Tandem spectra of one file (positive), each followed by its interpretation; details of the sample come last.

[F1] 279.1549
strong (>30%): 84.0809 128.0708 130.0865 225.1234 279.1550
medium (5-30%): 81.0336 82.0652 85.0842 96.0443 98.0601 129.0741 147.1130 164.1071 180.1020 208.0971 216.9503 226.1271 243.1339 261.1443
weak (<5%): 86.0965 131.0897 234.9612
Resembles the [M+H]+ spectrum of fructosyl-lysine (NC(CCCCNCC(=O)C(O)C(O)C(O)CO)C(=O)O, m/z 309.1656); the precursor differs by -CH2O. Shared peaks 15, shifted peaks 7. That gives C11H22N2O6 ([M+H]+). The link is tentative. Elutes at 0.2 min.
Peak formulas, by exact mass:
- m/z 81.0336 C5H5O+
- m/z 82.0652 C5H8N+
- m/z 84.0809 C5H10N+
- m/z 86.0965 C5H12N+
- m/z 96.0443 C5H6NO+
- m/z 98.0601 C5H8NO+
- m/z 128.0708 C6H10NO2+
- m/z 130.0865 C6H12NO2+
- m/z 147.1130 C6H15N2O2+
- m/z 164.1071 C10H14NO+
- m/z 180.1020 C10H14NO2+
- m/z 208.0971 C11H14NO3+
- m/z 225.1234 C11H17N2O3+
- m/z 243.1339 C11H19N2O4+
- m/z 261.1443 C11H21N2O5+
- m/z 279.1550 C11H23N2O6+ precursor

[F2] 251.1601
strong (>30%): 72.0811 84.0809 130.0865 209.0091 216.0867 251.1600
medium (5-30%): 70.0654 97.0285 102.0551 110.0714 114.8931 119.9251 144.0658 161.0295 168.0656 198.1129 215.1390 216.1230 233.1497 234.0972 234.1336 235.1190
Ion C10H23N2O5+, likely [M+H]+ of C10H22N2O5; structure open. Elutes at 0.2 min.
Peak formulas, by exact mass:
- m/z 70.0654 C4H8N+
- m/z 72.0811 C4H10N+
- m/z 84.0809 C5H10N+
- m/z 97.0285 C5H5O2+
- m/z 102.0551 C4H8NO2+
- m/z 130.0865 C6H12NO2+
- m/z 198.1129 C10H16NO3+
- m/z 215.1390 C10H19N2O3+
- m/z 216.1230 C10H18NO4+
- m/z 233.1497 C10H21N2O4+
- m/z 234.1336 C10H20NO5+
- m/z 251.1600 C10H23N2O5+ precursor

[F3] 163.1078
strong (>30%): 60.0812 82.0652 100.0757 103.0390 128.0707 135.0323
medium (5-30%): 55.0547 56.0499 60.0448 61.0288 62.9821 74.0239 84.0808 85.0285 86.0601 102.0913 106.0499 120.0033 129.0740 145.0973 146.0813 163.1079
Ion formula probably C6H15N2O3+. Another ion of the same compound would help confirm this. Elutes at 0.2 min.
Peak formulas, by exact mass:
- m/z 55.0547 C4H7+
- m/z 56.0499 C3H6N+
- m/z 60.0448 C2H6NO+
- m/z 60.0812 C3H10N+
- m/z 61.0288 C2H5O2+
- m/z 74.0239 C2H4NO2+
- m/z 82.0652 C5H8N+
- m/z 84.0808 C5H10N+
- m/z 85.0285 C4H5O2+
- m/z 86.0601 C4H8NO+
- m/z 100.0757 C5H10NO+
- m/z 102.0913 C5H12NO+
- m/z 103.0390 C4H7O3+
- m/z 106.0499 C3H8NO3+
- m/z 128.0707 C6H10NO2+
- m/z 145.0973 C6H13N2O2+
- m/z 146.0813 C6H12NO3+
- m/z 163.1079 C6H15N2O3+ precursor

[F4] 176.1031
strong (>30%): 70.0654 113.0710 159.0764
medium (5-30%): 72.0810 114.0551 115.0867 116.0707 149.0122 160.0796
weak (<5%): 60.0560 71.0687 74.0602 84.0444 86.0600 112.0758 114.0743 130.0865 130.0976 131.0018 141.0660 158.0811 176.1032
[M+H]+, C6H13N3O3, NC(=O)NCCCC(N)C(=O)O, Citrulline [level 2]. Class: Organic acids and derivatives / Carboxylic acids and derivatives. Elutes at 0.3 min.
Peak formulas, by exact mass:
- m/z 70.0654 C4H8N+
- m/z 86.0600 C4H8NO+
- m/z 113.0710 C5H9N2O+
- m/z 114.0551 C5H8NO2+
- m/z 115.0867 C5H11N2O+
- m/z 116.0707 C5H10NO2+ (piece *CCCC(N)C(=O)O)
- m/z 130.0976 C5H12N3O+
- m/z 141.0660 C6H9N2O2+
- m/z 159.0764 C6H11N2O3+
- m/z 176.1032 C6H14N3O3+ precursor

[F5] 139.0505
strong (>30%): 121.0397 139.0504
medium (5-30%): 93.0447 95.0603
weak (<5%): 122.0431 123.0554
C6H6N2O2, seen as [M+H]+. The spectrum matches Urocanic acid, O=C(O)C=Cc1c[nH]cn1 (MSI level 2). Stereochemistry is not determined. (Organoheterocyclic compounds > Azoles). Elutes at 0.3 min.
Peak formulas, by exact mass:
- m/z 93.0447 C5H5N2+
- m/z 95.0603 C5H7N2+
- m/z 121.0397 C6H5N2O+
- m/z 139.0504 C6H7N2O2+ precursor

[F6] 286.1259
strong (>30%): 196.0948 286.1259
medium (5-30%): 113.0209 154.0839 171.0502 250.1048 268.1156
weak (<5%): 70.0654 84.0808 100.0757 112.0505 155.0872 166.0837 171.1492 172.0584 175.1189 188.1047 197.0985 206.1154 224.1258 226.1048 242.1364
Ion formula C11H21NNaO6+; adduct and structure open. Likely class: Carboxylic acids and derivatives. Elutes at 0.4 min.
Peak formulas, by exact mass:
- m/z 70.0654 C4H8N+
- m/z 84.0808 C5H10N+
- m/z 113.0209 C3H6NaO3+
- m/z 154.0839 C6H13NNaO2+
- m/z 166.0837 C7H13NNaO2+
- m/z 172.0584 C5H11NNaO4+
- m/z 196.0948 C8H15NNaO3+
- m/z 206.1154 C10H17NNaO2+
- m/z 224.1258 C10H19NNaO3+
- m/z 226.1048 C9H17NNaO4+
- m/z 242.1364 C10H21NNaO4+
- m/z 268.1156 C11H19NNaO5+
- m/z 286.1259 C11H21NNaO6+ precursor

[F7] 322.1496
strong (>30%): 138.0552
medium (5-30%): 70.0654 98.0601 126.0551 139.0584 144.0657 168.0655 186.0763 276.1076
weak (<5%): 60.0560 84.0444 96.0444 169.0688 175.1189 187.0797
Ion C13H24NO8+, likely [M+H]+ of C13H23NO8; structure open. Likely class: Organooxygen compounds. Elutes at 0.5 min.
Peak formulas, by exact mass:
- m/z 70.0654 C4H8N+
- m/z 98.0601 C5H8NO+
- m/z 126.0551 C6H8NO2+
- m/z 138.0552 C7H8NO2+
- m/z 144.0657 C6H10NO3+
- m/z 168.0655 C8H10NO3+
- m/z 186.0763 C8H12NO4+
- m/z 276.1076 C11H18NO7+
Possible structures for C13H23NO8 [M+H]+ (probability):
- 30% COC(=O)C(C)OC1C(O)C(CO)OC(OC)C1NC(C)=O
- 3% CC(=O)NC1C(OCCCCC(=O)O)OC(CO)C(O)C1O
- 67% something else

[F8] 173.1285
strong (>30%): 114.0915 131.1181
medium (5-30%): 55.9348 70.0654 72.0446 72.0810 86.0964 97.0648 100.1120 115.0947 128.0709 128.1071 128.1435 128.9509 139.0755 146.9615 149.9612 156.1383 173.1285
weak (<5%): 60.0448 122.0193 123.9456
Ion formula C8H17N2O2+; adduct and structure open. Likely class: Carboxylic acids and derivatives. May be an in-source fragment. Elutes at 0.5 min.
Peak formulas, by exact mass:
- m/z 60.0448 C2H6NO+
- m/z 70.0654 C4H8N+
- m/z 72.0446 C3H6NO+
- m/z 72.0810 C4H10N+
- m/z 86.0964 C5H12N+
- m/z 97.0648 C6H9O+
- m/z 100.1120 C6H14N+
- m/z 114.0915 C6H12NO+
- m/z 128.0709 C6H10NO2+
- m/z 128.1071 C7H14NO+
- m/z 131.1181 C6H15N2O+
- m/z 173.1285 C8H17N2O2+ precursor

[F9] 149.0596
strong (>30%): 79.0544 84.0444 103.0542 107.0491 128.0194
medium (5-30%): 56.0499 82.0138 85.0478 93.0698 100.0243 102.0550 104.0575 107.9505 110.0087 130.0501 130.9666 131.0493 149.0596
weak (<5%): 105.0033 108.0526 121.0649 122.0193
Ion C9H9O2+, likely [M+H]+ of C9H8O2; structure open. Elutes at 0.5 min.
Peak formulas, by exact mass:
- m/z 79.0544 C6H7+
- m/z 93.0698 C7H9+
- m/z 103.0542 C8H7+
- m/z 107.0491 C7H7O+
- m/z 121.0649 C8H9O+
- m/z 131.0493 C9H7O+
- m/z 149.0596 C9H9O2+ precursor

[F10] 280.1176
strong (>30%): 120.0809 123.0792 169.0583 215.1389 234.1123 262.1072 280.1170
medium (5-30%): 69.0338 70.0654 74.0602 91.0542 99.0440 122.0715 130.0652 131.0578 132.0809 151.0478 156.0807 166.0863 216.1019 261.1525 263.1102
Ion formula probably C14H18NO5+. Elutes at 0.5 min.
Peak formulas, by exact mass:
- m/z 69.0338 C4H5O+
- m/z 70.0654 C4H8N+
- m/z 74.0602 C3H8NO+
- m/z 91.0542 C7H7+
- m/z 99.0440 C5H7O2+
- m/z 120.0809 C8H10N+
- m/z 130.0652 C9H8N+
- m/z 132.0809 C9H10N+
- m/z 156.0807 C11H10N+
- m/z 166.0863 C9H12NO2+
- m/z 216.1019 C13H14NO2+
- m/z 234.1123 C13H16NO3+
- m/z 262.1072 C14H16NO4+
- m/z 280.1170 C14H18NO5+ precursor

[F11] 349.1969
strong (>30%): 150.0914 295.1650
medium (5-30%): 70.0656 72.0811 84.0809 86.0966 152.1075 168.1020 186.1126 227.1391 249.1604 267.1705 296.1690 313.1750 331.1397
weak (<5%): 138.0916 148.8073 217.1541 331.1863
Ion C15H29N2O7+, likely [M+H]+ of C15H28N2O7; structure open. Likely class: Carboxylic acids and derivatives. Elutes at 0.6 min.
Peak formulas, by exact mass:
- m/z 70.0656 C4H8N+
- m/z 72.0811 C4H10N+
- m/z 84.0809 C5H10N+
- m/z 86.0966 C5H12N+
- m/z 150.0914 C9H12NO+
- m/z 152.1075 C9H14NO+
- m/z 168.1020 C9H14NO2+
- m/z 186.1126 C9H16NO3+
- m/z 217.1541 C10H21N2O3+
- m/z 227.1391 C11H19N2O3+
- m/z 249.1604 C14H21N2O2+
- m/z 267.1705 C14H23N2O3+
- m/z 295.1650 C15H23N2O4+
- m/z 331.1863 C15H27N2O6+

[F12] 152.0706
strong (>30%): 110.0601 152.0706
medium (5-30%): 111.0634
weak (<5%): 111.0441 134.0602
Ion formula C8H10NO2+; adduct and structure open. Elutes at 0.8 min.
Peak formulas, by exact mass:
- m/z 110.0601 C6H8NO+
- m/z 152.0706 C8H10NO2+ precursor

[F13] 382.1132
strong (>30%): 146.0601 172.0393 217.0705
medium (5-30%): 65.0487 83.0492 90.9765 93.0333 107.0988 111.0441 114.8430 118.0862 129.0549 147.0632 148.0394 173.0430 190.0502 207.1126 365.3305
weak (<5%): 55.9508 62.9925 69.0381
Ion C17H20NO9+, likely [M+H]+ of C17H19NO9; structure open. Likely class: Organooxygen compounds. Elutes at 0.9 min.
Peak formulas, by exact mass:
- m/z 83.0492 C5H7O+
- m/z 93.0333 C6H5O+
- m/z 111.0441 C6H7O2+
- m/z 118.0862 C5H12NO2+
- m/z 129.0549 C6H9O3+
- m/z 146.0601 C9H8NO+
- m/z 148.0394 C8H6NO2+
- m/z 172.0393 C10H6NO2+
- m/z 190.0502 C10H8NO3+
- m/z 217.0705 C9H13O6+
Possible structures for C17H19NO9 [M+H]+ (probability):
- 20% O=C(CC1(O)C(=O)Nc2ccccc21)OC1CC(O)(C(=O)O)CC(O)C1O (in silico)
- 80% something else

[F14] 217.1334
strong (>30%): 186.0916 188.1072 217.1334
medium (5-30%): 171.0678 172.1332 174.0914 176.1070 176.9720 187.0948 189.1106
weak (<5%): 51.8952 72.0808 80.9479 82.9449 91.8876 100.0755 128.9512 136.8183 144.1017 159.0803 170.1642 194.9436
Ion C13H17N2O+, likely [M+H]+ of C13H16N2O; structure open. Elutes at 1.0 min.
Peak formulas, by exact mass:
- m/z 72.0808 C4H10N+
- m/z 174.0914 C11H12NO+
- m/z 176.1070 C11H14NO+
- m/z 186.0916 C12H12NO+
- m/z 188.1072 C12H14NO+
- m/z 217.1334 C13H17N2O+ precursor
Possible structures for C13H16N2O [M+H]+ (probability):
- 33% CC1c2c(O)ccc3[nH]cc(c23)CCN1C
- 4% COc1ccc2[nH]cc3c2c1CN(C)CC3 (in silico)
- 63% something else

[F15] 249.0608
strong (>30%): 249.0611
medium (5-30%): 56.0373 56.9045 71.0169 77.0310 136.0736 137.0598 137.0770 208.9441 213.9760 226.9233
Unknown. Elutes at 1.0 min.

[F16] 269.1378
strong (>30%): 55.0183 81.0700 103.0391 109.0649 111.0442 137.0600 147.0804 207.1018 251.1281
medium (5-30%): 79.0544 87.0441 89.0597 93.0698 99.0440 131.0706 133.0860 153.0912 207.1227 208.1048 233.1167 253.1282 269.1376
Ion formula C14H21O5+; adduct and structure open. Elutes at 1.1 min.
Peak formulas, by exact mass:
- m/z 55.0183 C3H3O+
- m/z 79.0544 C6H7+
- m/z 81.0700 C6H9+
- m/z 87.0441 C4H7O2+
- m/z 89.0597 C4H9O2+
- m/z 93.0698 C7H9+
- m/z 99.0440 C5H7O2+
- m/z 103.0391 C4H7O3+
- m/z 109.0649 C7H9O+
- m/z 111.0442 C6H7O2+
- m/z 131.0706 C6H11O3+
- m/z 133.0860 C6H13O3+
- m/z 137.0600 C8H9O2+
- m/z 147.0804 C10H11O+
- m/z 153.0912 C9H13O2+
- m/z 207.1018 C12H15O3+
- m/z 233.1167 C14H17O3+
- m/z 251.1281 C14H19O4+
- m/z 269.1376 C14H21O5+ precursor

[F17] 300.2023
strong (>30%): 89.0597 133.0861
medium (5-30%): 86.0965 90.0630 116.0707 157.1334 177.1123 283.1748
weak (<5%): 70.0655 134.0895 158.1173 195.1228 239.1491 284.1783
Ion formula C12H30NO7+; adduct and structure open. Likely class: Organooxygen compounds. Elutes at 1.9 min.
Peak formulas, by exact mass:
- m/z 89.0597 C4H9O2+
- m/z 133.0861 C6H13O3+
- m/z 283.1748 C12H27O7+

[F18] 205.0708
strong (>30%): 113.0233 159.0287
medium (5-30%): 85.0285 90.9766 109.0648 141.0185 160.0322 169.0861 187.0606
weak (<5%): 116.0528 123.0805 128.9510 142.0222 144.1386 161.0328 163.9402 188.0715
Ion C8H13O6+, likely [M+H]+ of C8H12O6; structure open. Elutes at 2.0 min.
Peak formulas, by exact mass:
- m/z 85.0285 C4H5O2+
- m/z 109.0648 C7H9O+
- m/z 113.0233 C5H5O3+
- m/z 141.0185 C6H5O4+
- m/z 159.0287 C6H7O5+
- m/z 187.0606 C8H11O5+

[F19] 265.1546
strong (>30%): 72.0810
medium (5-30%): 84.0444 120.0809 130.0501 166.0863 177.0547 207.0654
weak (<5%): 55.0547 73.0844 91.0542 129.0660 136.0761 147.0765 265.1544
Tentative: Valylphenylalanine (C14H20N2O3, [M+H]+), CC(C)C(N)C(=O)NC(Cc1ccccc1)C(=O)O, or a close isomer. Belongs to Organic acids and derivatives / Carboxylic acids and derivatives. Elutes at 2.0 min.
Peak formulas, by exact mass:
- m/z 55.0547 C4H7+
- m/z 72.0810 C4H10N+
- m/z 120.0809 C8H10N+
- m/z 166.0863 C9H12NO2+
- m/z 265.1544 C14H21N2O3+ precursor

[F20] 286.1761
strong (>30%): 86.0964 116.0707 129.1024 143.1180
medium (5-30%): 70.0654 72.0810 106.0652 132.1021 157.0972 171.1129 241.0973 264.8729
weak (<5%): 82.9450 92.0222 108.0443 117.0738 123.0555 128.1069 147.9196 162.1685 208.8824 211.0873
Ion C13H24N3O4+, likely [M+H]+ of C13H23N3O4; structure open. Likely class: Carboxylic acids and derivatives. Elutes at 2.0 min.
Peak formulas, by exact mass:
- m/z 70.0654 C4H8N+
- m/z 72.0810 C4H10N+
- m/z 86.0964 C5H12N+
- m/z 106.0652 C7H8N+
- m/z 116.0707 C5H10NO2+
- m/z 123.0555 C6H7N2O+
- m/z 129.1024 C6H13N2O+
- m/z 132.1021 C6H14NO2+
- m/z 143.1180 C7H15N2O+
- m/z 157.0972 C7H13N2O2+
- m/z 171.1129 C8H15N2O2+
Possible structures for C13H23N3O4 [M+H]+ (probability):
- 50% Gly-Ile-Pro, CCC(C)C(NC(=O)CN)C(=O)N1CCCC1C(=O)O
- 7% Gly-Leu-Pro, CC(C)CC(NC(=O)CN)C(=O)N1CCCC1C(=O)O
- 43% something else

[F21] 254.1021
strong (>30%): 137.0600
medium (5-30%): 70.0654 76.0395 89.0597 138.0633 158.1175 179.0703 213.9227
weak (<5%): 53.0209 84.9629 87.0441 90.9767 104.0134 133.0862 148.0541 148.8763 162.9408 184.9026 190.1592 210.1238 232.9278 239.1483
Ion C12H16NO5+, likely [M+H]+ of C12H15NO5; structure open. Likely class: Carboxylic acids and derivatives. Elutes at 2.0 min.
Peak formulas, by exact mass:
- m/z 70.0654 C4H8N+
- m/z 76.0395 C2H6NO2+
- m/z 89.0597 C4H9O2+
- m/z 137.0600 C8H9O2+
- m/z 179.0703 C10H11O3+
Possible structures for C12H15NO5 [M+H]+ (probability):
- 15% 2-[3-(4-hydroxy-3-methoxyphenyl)propanoylamino]acetic acid, COc1cc(CCC(=O)NCC(=O)O)ccc1O (in silico)
- 85% something else

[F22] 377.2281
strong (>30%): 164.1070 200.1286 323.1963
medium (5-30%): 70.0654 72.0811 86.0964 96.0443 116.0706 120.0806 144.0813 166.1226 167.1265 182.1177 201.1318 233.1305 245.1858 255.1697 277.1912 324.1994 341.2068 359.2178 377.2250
Ion C17H33N2O7+, likely [M+H]+ of C17H32N2O7; structure open. Elutes at 2.1 min.
Peak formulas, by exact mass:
- m/z 70.0654 C4H8N+
- m/z 72.0811 C4H10N+
- m/z 86.0964 C5H12N+
- m/z 96.0443 C5H6NO+
- m/z 116.0706 C5H10NO2+
- m/z 120.0806 C8H10N+
- m/z 144.0813 C10H10N+
- m/z 164.1070 C10H14NO+
- m/z 166.1226 C10H16NO+
- m/z 182.1177 C10H16NO2+
- m/z 200.1286 C10H18NO3+
- m/z 245.1858 C12H25N2O3+
- m/z 255.1697 C13H23N2O3+
- m/z 277.1912 C16H25N2O2+
- m/z 323.1963 C17H27N2O4+
- m/z 341.2068 C17H29N2O5+
- m/z 359.2178 C17H31N2O6+
- m/z 377.2250 C17H33N2O7+ precursor

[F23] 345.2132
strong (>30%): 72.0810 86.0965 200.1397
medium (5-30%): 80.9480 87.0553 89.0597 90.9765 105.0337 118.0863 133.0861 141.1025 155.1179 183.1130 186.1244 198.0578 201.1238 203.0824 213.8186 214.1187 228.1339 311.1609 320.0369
Ion C15H29N4O5+, likely [M+H]+ of C15H28N4O5; structure open. Elutes at 2.1 min.
Peak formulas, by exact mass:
- m/z 72.0810 C4H10N+
- m/z 86.0965 C5H12N+
- m/z 87.0553 C3H7N2O+
- m/z 89.0597 C4H9O2+
- m/z 105.0337 C7H5O+
- m/z 118.0863 C5H12NO2+
- m/z 133.0861 C6H13O3+
- m/z 141.1025 C7H13N2O+
- m/z 155.1179 C8H15N2O+
- m/z 183.1130 C9H15N2O2+
- m/z 186.1244 C8H16N3O2+
- m/z 200.1397 C9H18N3O2+
- m/z 201.1238 C9H17N2O3+
- m/z 214.1187 C9H16N3O3+
- m/z 228.1339 C10H18N3O3+

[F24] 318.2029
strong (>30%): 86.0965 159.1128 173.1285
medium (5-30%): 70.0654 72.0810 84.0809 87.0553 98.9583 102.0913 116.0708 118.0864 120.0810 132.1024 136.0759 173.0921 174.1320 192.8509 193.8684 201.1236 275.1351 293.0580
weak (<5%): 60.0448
Ion C14H28N3O5+, likely [M+H]+ of C14H27N3O5; structure open. Likely class: Carboxylic acids and derivatives. Elutes at 2.2 min.
Peak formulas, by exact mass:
- m/z 60.0448 C2H6NO+
- m/z 70.0654 C4H8N+
- m/z 72.0810 C4H10N+
- m/z 84.0809 C5H10N+
- m/z 86.0965 C5H12N+
- m/z 87.0553 C3H7N2O+
- m/z 102.0913 C5H12NO+
- m/z 116.0708 C5H10NO2+
- m/z 118.0864 C5H12NO2+
- m/z 120.0810 C8H10N+
- m/z 132.1024 C6H14NO2+
- m/z 136.0759 C8H10NO+
- m/z 159.1128 C7H15N2O2+
- m/z 173.0921 C7H13N2O3+
- m/z 173.1285 C8H17N2O2+
- m/z 201.1236 C9H17N2O3+
Possible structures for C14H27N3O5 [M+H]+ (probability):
- 35% Ser-Ile-Val, CCC(C)C(NC(=O)C(N)CO)C(=O)NC(C(=O)O)C(C)C
- 11% Ser-Leu-Val, CC(C)CC(NC(=O)C(N)CO)C(=O)NC(C(=O)O)C(C)C
- 54% something else

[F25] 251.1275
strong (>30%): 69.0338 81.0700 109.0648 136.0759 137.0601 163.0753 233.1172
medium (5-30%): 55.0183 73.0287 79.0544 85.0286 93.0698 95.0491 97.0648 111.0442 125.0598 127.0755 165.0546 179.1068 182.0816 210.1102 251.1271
Ion formula C14H19O4+; adduct and structure open. Elutes at 2.5 min.
Peak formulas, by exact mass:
- m/z 55.0183 C3H3O+
- m/z 69.0338 C4H5O+
- m/z 73.0287 C3H5O2+
- m/z 79.0544 C6H7+
- m/z 81.0700 C6H9+
- m/z 85.0286 C4H5O2+
- m/z 93.0698 C7H9+
- m/z 95.0491 C6H7O+
- m/z 97.0648 C6H9O+
- m/z 109.0648 C7H9O+
- m/z 111.0442 C6H7O2+
- m/z 125.0598 C7H9O2+
- m/z 127.0755 C7H11O2+
- m/z 137.0601 C8H9O2+
- m/z 163.0753 C10H11O2+
- m/z 165.0546 C9H9O3+
- m/z 179.1068 C11H15O2+
- m/z 233.1172 C14H17O3+
- m/z 251.1271 C14H19O4+ precursor

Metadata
Organism: Homo sapiens
Mass spectrometer: Q Exactive
Sample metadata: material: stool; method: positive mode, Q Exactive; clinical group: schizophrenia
Data set: Schizophrenia and aging study
Repository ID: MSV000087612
